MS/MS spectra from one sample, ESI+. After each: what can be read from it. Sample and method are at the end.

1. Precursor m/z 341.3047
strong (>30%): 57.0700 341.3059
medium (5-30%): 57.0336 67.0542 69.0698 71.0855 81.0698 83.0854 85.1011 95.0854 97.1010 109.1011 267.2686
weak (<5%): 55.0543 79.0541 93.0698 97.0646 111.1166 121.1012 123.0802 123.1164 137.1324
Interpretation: The ion is C21H41O3+. Class: Glycerolipids. Possibly formed in the source. Confidence 1.00. tR 0.5 min. CE 32.
Assigned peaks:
55.0543: C4H7+
57.0336: C3H5O+
57.0700: C4H9+
67.0542: C5H7+
69.0698: C5H9+
71.0855: C5H11+
79.0541: C6H7+
81.0698: C6H9+
83.0854: C6H11+
85.1011: C6H13+
93.0698: C7H9+
95.0854: C7H11+
97.0646: C6H9O+
97.1010: C7H13+
109.1011: C8H13+
111.1166: C8H15+
137.1324: C10H17+
267.2686: C18H35O+ loss of C3H6O2
341.3059: C21H41O3+ precursor

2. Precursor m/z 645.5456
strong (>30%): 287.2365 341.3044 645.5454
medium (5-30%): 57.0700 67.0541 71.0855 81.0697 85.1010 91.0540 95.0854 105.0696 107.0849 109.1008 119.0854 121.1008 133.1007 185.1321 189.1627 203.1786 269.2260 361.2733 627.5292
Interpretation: Likely formula C41H72O5 ([M+H]+, ion C41H73O5+). Confidence 0.99. tR 0.5 min. CE 32.
Assigned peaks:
57.0700: C4H9+
67.0541: C5H7+
71.0855: C5H11+
81.0697: C6H9+
85.1010: C6H13+
91.0540: C7H7+
95.0854: C7H11+
105.0696: C8H9+
107.0849: C8H11+
109.1008: C8H13+
119.0854: C9H11+
133.1007: C10H13+
185.1321: C14H17+
189.1627: C14H21+
203.1786: C15H23+
269.2260: C20H29+
287.2365: C20H31O+
341.3044: C21H41O3+
361.2733: C23H37O3+
645.5454: C41H73O5+ precursor

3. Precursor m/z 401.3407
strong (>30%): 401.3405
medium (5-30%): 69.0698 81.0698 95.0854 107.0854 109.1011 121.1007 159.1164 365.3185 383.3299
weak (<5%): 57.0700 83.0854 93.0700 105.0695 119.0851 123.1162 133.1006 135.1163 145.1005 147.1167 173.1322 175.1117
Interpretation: The ion is C27H45O2+. Confidence 1.00. tR 0.5 min. CE 32.
Assigned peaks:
57.0700: C4H9+
69.0698: C5H9+
81.0698: C6H9+
83.0854: C6H11+
93.0700: C7H9+
95.0854: C7H11+
105.0695: C8H9+
107.0854: C8H11+
109.1011: C8H13+
119.0851: C9H11+
133.1006: C10H13+
135.1163: C10H15+
145.1005: C11H13+
147.1167: C11H15+
159.1164: C12H15+
173.1322: C13H17+
175.1117: C12H15O+
365.3185: C27H41+ loss of 2 H2O
383.3299: C27H43O+ loss of H2O
401.3405: C27H45O2+ precursor

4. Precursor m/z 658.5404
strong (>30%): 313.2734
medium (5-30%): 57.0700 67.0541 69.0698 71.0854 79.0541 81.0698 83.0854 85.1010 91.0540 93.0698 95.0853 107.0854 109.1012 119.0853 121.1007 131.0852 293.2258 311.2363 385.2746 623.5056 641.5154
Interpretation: Likely formula C41H68O5 ([M+NH4]+, ion C41H72NO5+). Class: Glycerolipids. Confidence 0.99. tR 0.6 min. CE 32.
Assigned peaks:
57.0700: C4H9+
67.0541: C5H7+
69.0698: C5H9+
71.0854: C5H11+
79.0541: C6H7+
81.0698: C6H9+
83.0854: C6H11+
85.1010: C6H13+
91.0540: C7H7+
93.0698: C7H9+
95.0853: C7H11+
107.0854: C8H11+
109.1012: C8H13+
119.0853: C9H11+
131.0852: C10H11+
293.2258: C22H29+
311.2363: C22H31O+
313.2734: C19H37O3+
385.2746: C25H37O3+
623.5056: C41H67O4+ loss of H2O + NH3
641.5154: C41H69O5+ loss of NH3

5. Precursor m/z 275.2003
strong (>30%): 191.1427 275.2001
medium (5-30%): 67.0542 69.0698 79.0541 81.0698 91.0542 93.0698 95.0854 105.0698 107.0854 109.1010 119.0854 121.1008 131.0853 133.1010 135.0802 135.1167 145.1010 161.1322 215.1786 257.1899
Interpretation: The ion is C18H27O2+. Confidence 1.00. tR 0.5 min. CE 32.
Assigned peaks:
67.0542: C5H7+
69.0698: C5H9+
79.0541: C6H7+
81.0698: C6H9+
91.0542: C7H7+
93.0698: C7H9+
95.0854: C7H11+
105.0698: C8H9+
107.0854: C8H11+
109.1010: C8H13+
119.0854: C9H11+
131.0853: C10H11+
133.1010: C10H13+
135.0802: C9H11O+
135.1167: C10H15+
145.1010: C11H13+
161.1322: C12H17+
191.1427: C13H19O+ loss of C5H8O
215.1786: C16H23+ loss of C2H4O2
257.1899: C18H25O+ loss of H2O
275.2001: C18H27O2+ precursor

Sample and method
Source: Mus musculus
Mass spectrometer: Thermo Q Exactive HF hybrid Orbitrap
Medium: standard chow diet
Material: liver
Data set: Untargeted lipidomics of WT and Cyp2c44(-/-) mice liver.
